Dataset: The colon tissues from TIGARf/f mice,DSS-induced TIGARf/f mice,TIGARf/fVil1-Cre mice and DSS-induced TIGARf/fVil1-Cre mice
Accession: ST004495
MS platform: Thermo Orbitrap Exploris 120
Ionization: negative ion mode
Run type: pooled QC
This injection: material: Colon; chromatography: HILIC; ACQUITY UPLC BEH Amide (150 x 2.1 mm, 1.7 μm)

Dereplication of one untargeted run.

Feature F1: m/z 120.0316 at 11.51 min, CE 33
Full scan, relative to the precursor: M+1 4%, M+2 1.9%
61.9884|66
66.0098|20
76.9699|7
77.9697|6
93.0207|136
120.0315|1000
Ion formula C4H2N5-; adduct and structure open.

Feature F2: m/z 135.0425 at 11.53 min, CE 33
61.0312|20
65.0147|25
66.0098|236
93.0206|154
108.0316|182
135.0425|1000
Likely formula C4H4N6 ([M-H]-, ion C4H3N6-).

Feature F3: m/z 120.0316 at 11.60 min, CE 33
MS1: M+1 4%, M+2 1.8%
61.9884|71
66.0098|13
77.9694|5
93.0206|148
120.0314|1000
Ion formula C4H2N5-; adduct and structure open.

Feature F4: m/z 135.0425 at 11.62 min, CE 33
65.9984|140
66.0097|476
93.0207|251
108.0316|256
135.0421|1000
Likely formula C4H4N6 ([M-H]-, ion C4H3N6-).

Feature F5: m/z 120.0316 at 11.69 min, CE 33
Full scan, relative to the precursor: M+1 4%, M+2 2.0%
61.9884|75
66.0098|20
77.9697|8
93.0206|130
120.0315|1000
Ion formula C4H2N5-; adduct and structure open.

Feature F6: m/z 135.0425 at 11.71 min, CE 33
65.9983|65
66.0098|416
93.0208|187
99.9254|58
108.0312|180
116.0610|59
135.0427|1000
Likely formula C4H4N6 ([M-H]-, ion C4H3N6-).

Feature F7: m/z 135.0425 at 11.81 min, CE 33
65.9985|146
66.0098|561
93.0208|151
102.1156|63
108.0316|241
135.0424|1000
Likely formula C4H4N6 ([M-H]-, ion C4H3N6-).

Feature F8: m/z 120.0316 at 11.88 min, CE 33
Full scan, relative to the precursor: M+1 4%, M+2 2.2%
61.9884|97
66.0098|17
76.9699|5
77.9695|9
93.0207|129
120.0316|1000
Ion formula C4H2N5-; adduct and structure open.

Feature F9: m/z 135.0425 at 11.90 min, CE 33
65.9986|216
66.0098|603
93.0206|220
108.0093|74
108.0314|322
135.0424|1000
Likely formula C4H4N6 ([M-H]-, ion C4H3N6-).

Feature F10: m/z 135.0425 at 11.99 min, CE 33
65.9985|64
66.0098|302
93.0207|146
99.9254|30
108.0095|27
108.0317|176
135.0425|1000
Likely formula C4H4N6 ([M-H]-, ion C4H3N6-).

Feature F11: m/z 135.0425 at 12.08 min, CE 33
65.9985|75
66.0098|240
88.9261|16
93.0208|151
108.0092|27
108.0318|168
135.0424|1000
Likely formula C4H4N6 ([M-H]-, ion C4H3N6-).

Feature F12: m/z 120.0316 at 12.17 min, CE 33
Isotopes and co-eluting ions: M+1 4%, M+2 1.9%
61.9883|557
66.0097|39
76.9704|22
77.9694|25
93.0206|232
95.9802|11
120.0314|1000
No confident match or formula.

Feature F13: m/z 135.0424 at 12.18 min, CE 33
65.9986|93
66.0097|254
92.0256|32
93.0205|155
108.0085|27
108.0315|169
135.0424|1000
Likely formula C4H4N6 ([M-H]-, ion C4H3N6-).

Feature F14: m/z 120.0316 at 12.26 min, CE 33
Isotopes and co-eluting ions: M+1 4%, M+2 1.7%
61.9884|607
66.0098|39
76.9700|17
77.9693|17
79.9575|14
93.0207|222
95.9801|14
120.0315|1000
Not annotated.

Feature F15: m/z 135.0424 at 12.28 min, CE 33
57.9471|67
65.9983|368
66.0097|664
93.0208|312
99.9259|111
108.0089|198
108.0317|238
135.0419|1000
Likely formula C4H4N6 ([M-H]-, ion C4H3N6-).

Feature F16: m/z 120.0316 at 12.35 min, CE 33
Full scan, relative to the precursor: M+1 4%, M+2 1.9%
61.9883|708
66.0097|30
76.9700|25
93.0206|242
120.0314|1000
Unknown.

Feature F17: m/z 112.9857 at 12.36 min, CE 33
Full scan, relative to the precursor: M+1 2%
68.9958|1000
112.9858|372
Likely formula C2HF3O2 ([M-H]-, ion C2F3O2-).
Candidates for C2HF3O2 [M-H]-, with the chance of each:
- Trifluoroacetic acid, O=C(O)C(F)(F)F, p=0.30
- 2,2-difluoro-2-hydroxyacetyl fluoride, O=C(F)C(O)(F)F, p=0.06
- not listed, p=0.64
Peak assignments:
- 68.9958 CF3- loss of CO2
- 112.9858 C2F3O2- precursor

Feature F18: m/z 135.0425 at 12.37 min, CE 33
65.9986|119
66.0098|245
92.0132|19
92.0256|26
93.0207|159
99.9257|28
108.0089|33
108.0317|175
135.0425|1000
Likely formula C4H4N6 ([M-H]-, ion C4H3N6-).

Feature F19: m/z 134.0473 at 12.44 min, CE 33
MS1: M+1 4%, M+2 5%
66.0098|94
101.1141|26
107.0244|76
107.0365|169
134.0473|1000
Likely formula C5H5N5 ([M-H]-, ion C5H4N5-).
Candidates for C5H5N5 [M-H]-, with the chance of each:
- Adenine, Nc1nc[nH]c2ncnc1-2, p=0.32
- not listed, p=0.68
Peak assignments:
- 107.0365 C4H3N4- loss of HCN
- 134.0473 C5H4N5- precursor

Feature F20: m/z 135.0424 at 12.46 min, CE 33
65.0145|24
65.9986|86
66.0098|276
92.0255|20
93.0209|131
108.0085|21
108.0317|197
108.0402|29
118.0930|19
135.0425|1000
Likely formula C4H4N6 ([M-H]-, ion C4H3N6-).

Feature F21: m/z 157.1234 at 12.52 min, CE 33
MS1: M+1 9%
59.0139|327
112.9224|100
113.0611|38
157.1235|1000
Likely formula C9H18O2 ([M-H]-, ion C9H17O2-).
Peak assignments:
- 59.0139 C2H3O2- loss of C7H14
- 113.0611 C6H9O2- loss of C3H8
- 157.1235 C9H17O2- precursor

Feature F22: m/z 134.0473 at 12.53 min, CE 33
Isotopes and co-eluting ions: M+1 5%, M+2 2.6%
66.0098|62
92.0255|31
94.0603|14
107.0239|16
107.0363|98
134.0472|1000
Likely formula C5H5N5 ([M-H]-, ion C5H4N5-).
Candidates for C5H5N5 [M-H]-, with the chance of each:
- Adenine, Nc1nc[nH]c2ncnc1-2, p=0.38
- not listed, p=0.62
Peak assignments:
- 92.0255 C4H2N3- loss of CH2N2
- 107.0363 C4H3N4- loss of HCN
- 134.0472 C5H4N5- precursor

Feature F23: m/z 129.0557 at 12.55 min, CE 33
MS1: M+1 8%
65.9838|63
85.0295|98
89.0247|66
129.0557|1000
Ion formula C6H9O3-; adduct and structure open.
Peak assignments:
- 85.0295 C4H5O2- loss of C2H4O
- 89.0247 C3H5O3- loss of C3H4
- 129.0557 C6H9O3- precursor

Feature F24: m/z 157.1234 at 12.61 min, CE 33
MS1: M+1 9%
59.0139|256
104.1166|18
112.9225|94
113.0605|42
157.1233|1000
Likely formula C9H18O2 ([M-H]-, ion C9H17O2-).
Peak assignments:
- 59.0139 C2H3O2- loss of C7H14
- 113.0605 C6H9O2- loss of C3H8
- 157.1233 C9H17O2- precursor

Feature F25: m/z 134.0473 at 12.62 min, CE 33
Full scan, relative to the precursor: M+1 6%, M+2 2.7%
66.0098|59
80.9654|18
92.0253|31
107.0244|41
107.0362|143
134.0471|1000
Likely formula C5H5N5 ([M-H]-, ion C5H4N5-).
Candidates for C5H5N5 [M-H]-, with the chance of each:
- Adenine, Nc1nc[nH]c2ncnc1-2, p=0.38
- not listed, p=0.62
Peak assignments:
- 92.0253 C4H2N3- loss of CH2N2
- 107.0362 C4H3N4- loss of HCN
- 134.0471 C5H4N5- precursor

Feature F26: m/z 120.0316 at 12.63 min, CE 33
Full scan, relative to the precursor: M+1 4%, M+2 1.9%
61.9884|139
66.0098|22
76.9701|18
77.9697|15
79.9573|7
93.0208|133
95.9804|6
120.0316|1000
Unassigned.

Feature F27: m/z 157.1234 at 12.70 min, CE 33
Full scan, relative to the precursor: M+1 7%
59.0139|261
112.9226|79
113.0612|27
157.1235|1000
Likely formula C9H18O2 ([M-H]-, ion C9H17O2-).
Peak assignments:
- 59.0139 C2H3O2- loss of C7H14
- 113.0612 C6H9O2- loss of C3H8
- 157.1235 C9H17O2- precursor

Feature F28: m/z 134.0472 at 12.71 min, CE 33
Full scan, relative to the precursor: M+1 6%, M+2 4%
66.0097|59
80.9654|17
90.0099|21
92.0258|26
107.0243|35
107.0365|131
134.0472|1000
Likely formula C5H5N5 ([M-H]-, ion C5H4N5-).
Candidates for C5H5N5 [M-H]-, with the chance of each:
- Adenine, Nc1nc[nH]c2ncnc1-2, p=0.37
- not listed, p=0.63
Peak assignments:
- 90.0099 C4N3- loss of CH4N2
- 92.0258 C4H2N3- loss of CH2N2
- 107.0365 C4H3N4- loss of HCN
- 134.0472 C5H4N5- precursor

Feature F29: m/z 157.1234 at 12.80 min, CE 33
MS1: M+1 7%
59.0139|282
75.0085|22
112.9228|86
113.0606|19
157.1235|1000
Likely formula C9H18O2 ([M-H]-, ion C9H17O2-).
Peak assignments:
- 59.0139 C2H3O2- loss of C7H14
- 113.0606 C6H9O2- loss of C3H8
- 157.1235 C9H17O2- precursor

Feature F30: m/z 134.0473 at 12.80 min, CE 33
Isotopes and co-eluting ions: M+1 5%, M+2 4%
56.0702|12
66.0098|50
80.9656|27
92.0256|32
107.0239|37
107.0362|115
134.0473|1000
Likely formula C5H5N5 ([M-H]-, ion C5H4N5-).
Candidates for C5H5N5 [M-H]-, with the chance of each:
- Adenine, Nc1nc[nH]c2ncnc1-2, p=0.37
- not listed, p=0.63
Peak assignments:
- 92.0256 C4H2N3- loss of CH2N2
- 107.0362 C4H3N4- loss of HCN
- 134.0473 C5H4N5- precursor

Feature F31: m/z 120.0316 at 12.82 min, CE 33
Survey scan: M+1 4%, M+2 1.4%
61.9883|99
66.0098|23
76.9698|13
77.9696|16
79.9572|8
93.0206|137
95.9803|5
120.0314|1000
Ion formula C4H2N5-; adduct and structure open.

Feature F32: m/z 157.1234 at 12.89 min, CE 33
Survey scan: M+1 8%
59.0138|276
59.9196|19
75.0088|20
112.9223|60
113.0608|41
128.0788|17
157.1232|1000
Likely formula C9H18O2 ([M-H]-, ion C9H17O2-).
Peak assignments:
- 59.0138 C2H3O2- loss of C7H14
- 113.0608 C6H9O2- loss of C3H8
- 157.1232 C9H17O2- precursor

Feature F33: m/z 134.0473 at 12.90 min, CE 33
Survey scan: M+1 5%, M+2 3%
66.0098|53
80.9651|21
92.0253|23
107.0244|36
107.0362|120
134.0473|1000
Likely formula C5H5N5 ([M-H]-, ion C5H4N5-).
Candidates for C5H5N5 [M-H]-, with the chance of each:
- Adenine, Nc1nc[nH]c2ncnc1-2, p=0.38
- not listed, p=0.62
Peak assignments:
- 92.0253 C4H2N3- loss of CH2N2
- 107.0362 C4H3N4- loss of HCN
- 134.0473 C5H4N5- precursor

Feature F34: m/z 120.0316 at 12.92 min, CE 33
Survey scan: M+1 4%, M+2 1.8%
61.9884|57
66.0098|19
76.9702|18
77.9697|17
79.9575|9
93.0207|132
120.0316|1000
Ion formula C4H2N5-; adduct and structure open.

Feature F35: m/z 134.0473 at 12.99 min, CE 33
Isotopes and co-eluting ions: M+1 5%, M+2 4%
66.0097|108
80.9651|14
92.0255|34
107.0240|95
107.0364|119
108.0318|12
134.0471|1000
Likely formula C5H5N5 ([M-H]-, ion C5H4N5-).
Candidates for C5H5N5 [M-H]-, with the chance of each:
- Adenine, Nc1nc[nH]c2ncnc1-2, p=0.38
- not listed, p=0.62
Peak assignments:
- 92.0255 C4H2N3- loss of CH2N2
- 107.0364 C4H3N4- loss of HCN
- 134.0471 C5H4N5- precursor

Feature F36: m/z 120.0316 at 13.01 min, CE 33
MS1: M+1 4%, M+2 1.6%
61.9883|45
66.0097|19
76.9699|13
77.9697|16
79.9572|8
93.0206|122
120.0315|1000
Ion formula C4H2N5-; adduct and structure open.

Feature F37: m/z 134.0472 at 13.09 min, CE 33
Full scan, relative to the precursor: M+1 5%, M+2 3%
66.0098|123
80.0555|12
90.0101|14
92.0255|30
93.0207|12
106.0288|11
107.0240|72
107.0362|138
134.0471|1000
Likely formula C5H5N5 ([M-H]-, ion C5H4N5-).
Candidates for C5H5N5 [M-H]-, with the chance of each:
- Adenine, Nc1nc[nH]c2ncnc1-2, p=0.37
- not listed, p=0.63
Peak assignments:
- 90.0101 C4N3- loss of CH4N2
- 92.0255 C4H2N3- loss of CH2N2
- 107.0362 C4H3N4- loss of HCN
- 134.0471 C5H4N5- precursor

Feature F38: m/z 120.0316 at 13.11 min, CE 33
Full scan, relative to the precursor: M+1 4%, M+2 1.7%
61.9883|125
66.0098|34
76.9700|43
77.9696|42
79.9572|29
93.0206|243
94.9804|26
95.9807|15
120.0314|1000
Unassigned.
